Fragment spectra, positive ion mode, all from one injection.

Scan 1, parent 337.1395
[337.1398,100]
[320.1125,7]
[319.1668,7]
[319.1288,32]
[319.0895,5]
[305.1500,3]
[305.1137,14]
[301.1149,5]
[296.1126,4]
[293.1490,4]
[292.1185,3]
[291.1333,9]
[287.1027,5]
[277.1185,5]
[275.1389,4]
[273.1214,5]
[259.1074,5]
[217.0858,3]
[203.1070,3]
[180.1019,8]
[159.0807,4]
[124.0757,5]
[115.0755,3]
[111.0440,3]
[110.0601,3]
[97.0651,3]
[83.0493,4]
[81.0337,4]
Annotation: Ion formula C16H21N2O6+; adduct and structure open. Confidence 0.99. Eluted at 2.7 min.
Fragment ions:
  337.1398 precursor
  320.1125 C16H18NO6+ (loss of NH3)
  319.1288 C16H19N2O5+ (loss of H2O)
  305.1137 C15H17N2O5+ (loss of CH4O)
  296.1126 C14H18NO6+ (loss of C2H3N)
  293.1490 C15H21N2O4+ (loss of CO2)
  292.1185 C15H18NO5+ (loss of CH3NO)
  291.1333 C15H19N2O4+ (loss of CH2O2)
  287.1027 C15H15N2O4+ (loss of CH6O2)
  277.1185 C14H17N2O4+ (loss of C2H4O2)
  275.1389 C15H19N2O3+ (loss of CH2O3)
  273.1214 C12H19NO6+•
  259.1074 C14H15N2O3+ (loss of C2H6O3)
  217.0858 C13H13O3+
  203.1070 C13H15O2+
  180.1019 C10H14NO2+
  159.0807 C11H11O+
  124.0757 C7H10NO+
  115.0755 C6H11O2+
  111.0440 C6H7O2+
  110.0601 C6H8NO+
  97.0651 C6H9O+
  83.0493 C5H7O+
  81.0337 C5H5O+

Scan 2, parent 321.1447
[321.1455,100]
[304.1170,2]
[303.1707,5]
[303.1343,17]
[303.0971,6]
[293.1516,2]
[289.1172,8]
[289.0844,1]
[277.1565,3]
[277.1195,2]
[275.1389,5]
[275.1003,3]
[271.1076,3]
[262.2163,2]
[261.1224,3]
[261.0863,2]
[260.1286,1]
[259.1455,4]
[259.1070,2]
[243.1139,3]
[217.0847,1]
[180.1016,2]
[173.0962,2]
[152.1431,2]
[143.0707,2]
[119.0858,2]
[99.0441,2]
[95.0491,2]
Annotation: Ion formula C16H21N2O5+; adduct and structure open. Confidence 1.00. Eluted at 2.7 min.
Fragment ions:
  321.1455 precursor
  303.1343 C16H19N2O4+ (loss of H2O)
  275.1389 C15H19N2O3+ (loss of CH2O2)
  271.1076 C15H15N2O3+ (loss of CH6O2)
  261.0863 C13H13N2O4+ (loss of C3H8O)
  260.1286 C15H18NO3+ (loss of CH3NO2)
  259.1070 C14H15N2O3+ (loss of C2H6O2)
  243.1139 C14H15N2O2+ (loss of C2H6O3)
  180.1016 C10H14NO2+
  173.0962 C12H13O+
  152.1431 C10H18N+
  143.0707 C7H11O3+
  119.0858 C9H11+
  99.0441 C5H7O2+
  95.0491 C6H7O+

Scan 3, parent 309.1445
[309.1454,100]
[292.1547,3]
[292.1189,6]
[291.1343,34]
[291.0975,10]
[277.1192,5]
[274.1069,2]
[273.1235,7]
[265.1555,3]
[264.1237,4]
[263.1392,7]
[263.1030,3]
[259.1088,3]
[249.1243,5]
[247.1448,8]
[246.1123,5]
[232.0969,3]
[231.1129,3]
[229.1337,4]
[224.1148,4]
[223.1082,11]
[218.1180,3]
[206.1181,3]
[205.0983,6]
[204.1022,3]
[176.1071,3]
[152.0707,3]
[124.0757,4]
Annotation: Ion formula C15H21N2O5+; adduct and structure open. Confidence 0.99. Eluted at 2.7 min.
Fragment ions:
  309.1454 precursor
  292.1189 C15H18NO5+ (loss of NH3)
  291.1343 C15H19N2O4+ (loss of H2O)
  277.1192 C14H17N2O4+ (loss of CH4O)
  274.1069 C15H16NO4+ (loss of H2O + NH3)
  273.1235 C15H17N2O3+ (loss of 2 H2O)
  265.1555 C14H21N2O3+ (loss of CO2)
  264.1237 C14H18NO4+ (loss of CH3NO)
  263.1392 C14H19N2O3+ (loss of CH2O2)
  263.1030 C13H15N2O4+ (loss of C2H6O)
  259.1088 C14H15N2O3+ (loss of CH6O2)
  249.1243 C13H17N2O3+ (loss of C2H4O2)
  247.1448 C14H19N2O2+ (loss of CH2O3)
  246.1123 C14H16NO3+ (loss of CH5NO2)
  232.0969 C13H14NO3+ (loss of C2H7NO2)
  231.1129 C13H15N2O2+ (loss of C2H6O3)
  229.1337 C14H17N2O+ (loss of CH4O4)
  224.1148 C11H16N2O3+•
  223.1082 C11H15N2O3+ (loss of C4H6O2)
  218.1180 C13H16NO2+ (loss of C2H5NO3)
  206.1181 C12H16NO2+
  204.1022 C12H14NO2+
  176.1071 C11H14NO+
  152.0707 C8H10NO2+
  124.0757 C7H10NO+

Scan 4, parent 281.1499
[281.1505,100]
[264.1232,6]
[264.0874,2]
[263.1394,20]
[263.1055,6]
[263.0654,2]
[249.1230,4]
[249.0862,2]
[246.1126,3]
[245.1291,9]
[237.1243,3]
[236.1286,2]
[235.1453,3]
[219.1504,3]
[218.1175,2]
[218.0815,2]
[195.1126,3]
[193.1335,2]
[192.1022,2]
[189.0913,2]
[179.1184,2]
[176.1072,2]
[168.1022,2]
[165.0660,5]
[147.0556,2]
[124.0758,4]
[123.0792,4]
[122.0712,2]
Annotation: Ion formula C14H21N2O4+; adduct and structure open. Confidence 1.00. Eluted at 2.7 min.
Fragment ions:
  281.1505 precursor
  264.1232 C14H18NO4+ (loss of NH3)
  263.1394 C14H19N2O3+ (loss of H2O)
  249.1230 C13H17N2O3+ (loss of CH4O)
  246.1126 C14H16NO3+ (loss of H2O + NH3)
  245.1291 C14H17N2O2+ (loss of 2 H2O)
  237.1243 C12H17N2O3+ (loss of C2H4O)
  236.1286 C13H18NO3+ (loss of CH3NO)
  218.1175 C13H16NO2+ (loss of CH5NO2)
  218.0815 C12H12NO3+ (loss of C2H9NO)
  195.1126 C10H15N2O2+ (loss of C4H6O2)
  193.1335 C11H17N2O+ (loss of C3H4O3)
  192.1022 C11H14NO2+ (loss of C3H7NO2)
  189.0913 C12H13O2+ (loss of C2H8N2O2)
  179.1184 C10H15N2O+
  176.1072 C11H14NO+
  168.1022 C9H14NO2+
  165.0660 C8H9N2O2+
  147.0556 C8H7N2O+
  124.0758 C7H10NO+

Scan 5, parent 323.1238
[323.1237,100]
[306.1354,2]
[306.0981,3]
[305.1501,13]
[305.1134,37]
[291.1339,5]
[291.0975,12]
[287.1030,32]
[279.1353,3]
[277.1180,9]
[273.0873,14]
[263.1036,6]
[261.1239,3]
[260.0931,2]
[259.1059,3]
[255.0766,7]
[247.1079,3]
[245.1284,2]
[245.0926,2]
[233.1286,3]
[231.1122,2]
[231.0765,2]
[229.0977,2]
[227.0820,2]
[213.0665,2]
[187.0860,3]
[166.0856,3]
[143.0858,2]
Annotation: Ion formula C15H19N2O6+; adduct and structure open. Confidence 1.00. Eluted at 2.7 min.
Fragment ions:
  323.1237 precursor
  306.0981 C15H16NO6+ (loss of NH3)
  305.1134 C15H17N2O5+ (loss of H2O)
  291.0975 C14H15N2O5+ (loss of CH4O)
  287.1030 C15H15N2O4+ (loss of 2 H2O)
  277.1180 C14H17N2O4+ (loss of CH2O2)
  273.0873 C14H13N2O4+ (loss of CH6O2)
  263.1036 C13H15N2O4+ (loss of C2H4O2)
  261.1239 C14H17N2O3+ (loss of CH2O3)
  255.0766 C14H11N2O3+ (loss of CH8O3)
  247.1079 C13H15N2O3+ (loss of C2H4O3)
  245.1284 C14H17N2O2+ (loss of CH2O4)
  245.0926 C13H13N2O3+ (loss of C2H6O3)
  233.1286 C13H17N2O2+ (loss of C2H2O4)
  231.1122 C13H15N2O2+ (loss of C2H4O4)
  231.0765 C12H11N2O3+ (loss of C3H8O3)
  229.0977 C13H13N2O2+ (loss of C2H6O4)
  227.0820 C13H11N2O2+ (loss of C2H8O4)
  213.0665 C12H9N2O2+
  187.0860 C11H11N2O+
  166.0856 C9H12NO2+
  143.0858 C11H11+

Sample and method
Source given for the study: environmental samples
Mass spectrometer: Q Exactive
Extract: solid phase extraction (PPL), methanol
Material: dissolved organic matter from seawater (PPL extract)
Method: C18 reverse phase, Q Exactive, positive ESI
Data set: Lab ETNP 2017 and 2018
Accession: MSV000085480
